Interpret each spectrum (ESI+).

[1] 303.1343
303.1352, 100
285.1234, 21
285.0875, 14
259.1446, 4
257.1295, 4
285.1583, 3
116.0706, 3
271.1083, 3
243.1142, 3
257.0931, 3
Ion formula C16H19N2O4+; adduct and structure open. Retention time: 3.9 min.
Fragment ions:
  116.0706: C5H10NO2+
  259.1446: C15H19N2O2+
  271.1083: C15H15N2O3+
  285.1234: C16H17N2O3+
  303.1352: precursor

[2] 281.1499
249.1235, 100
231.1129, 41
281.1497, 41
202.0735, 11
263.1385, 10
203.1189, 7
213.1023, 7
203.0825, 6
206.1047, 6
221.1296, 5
Best ion formula, uncertain: C14H21N2O4+. Retention time: 4.0 min.
Fragment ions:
  202.0735: C11H10N2O2+•
  213.1023: C13H13N2O+
  231.1129: C13H15N2O2+
  249.1235: C13H17N2O3+
  263.1385: C14H19N2O3+
  281.1497: precursor

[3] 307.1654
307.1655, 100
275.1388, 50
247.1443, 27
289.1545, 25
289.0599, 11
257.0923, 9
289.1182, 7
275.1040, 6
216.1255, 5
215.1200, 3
Ion C16H23N2O4+, likely [M+H]+ of C16H22N2O4; structure open. Retention time: 3.9 min.
Ranked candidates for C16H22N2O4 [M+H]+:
  Diatretol, COC1(CC(C)C)NC(=O)C(O)(Cc2ccccc2)NC1=O 23%
  other 77%
Fragment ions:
  247.1443: C14H19N2O2+
  275.1388: C15H19N2O3+
  289.1545: C16H21N2O3+
  307.1655: precursor

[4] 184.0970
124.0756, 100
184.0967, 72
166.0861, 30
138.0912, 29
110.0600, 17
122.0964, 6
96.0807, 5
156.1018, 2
Ion C9H14NO3+, likely [M+H]+ of C9H13NO3; structure open. Retention time: 3.9 min.
Ranked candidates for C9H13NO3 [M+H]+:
  CC1(C)OC(=O)C2C(=O)NCCC21 7%
  O=C(O)CC12CCCN1C(=O)CC2 (in silico) 4%
  other 89%
Fragment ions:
  96.0807: C6H10N+
  110.0600: C6H8NO+
  122.0964: C8H12N+
  124.0756: C7H10NO+
  138.0912: C8H12NO+
  166.0861: C9H12NO2+
  184.0967: precursor

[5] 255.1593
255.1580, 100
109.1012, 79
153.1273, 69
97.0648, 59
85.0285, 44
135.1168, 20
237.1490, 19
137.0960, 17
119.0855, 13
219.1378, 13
Ion formula C14H23O4+; adduct and structure open. Retention time: 3.9 min.
Fragment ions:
  85.0285: C4H5O2+
  97.0648: C6H9O+
  109.1012: C8H13+
  119.0855: C9H11+
  135.1168: C10H15+
  137.0960: C9H13O+
  153.1273: C10H17O+
  219.1378: C14H19O2+
  237.1490: C14H21O3+
  255.1580: precursor

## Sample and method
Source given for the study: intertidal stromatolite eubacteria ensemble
Mass spectrometer: Q Exactive
Study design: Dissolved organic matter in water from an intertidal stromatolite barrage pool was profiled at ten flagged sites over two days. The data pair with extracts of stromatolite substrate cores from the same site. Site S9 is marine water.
Setting: stromatolite barrage pool
Material: pool water (dissolved organic matter)
Site: S7
Method: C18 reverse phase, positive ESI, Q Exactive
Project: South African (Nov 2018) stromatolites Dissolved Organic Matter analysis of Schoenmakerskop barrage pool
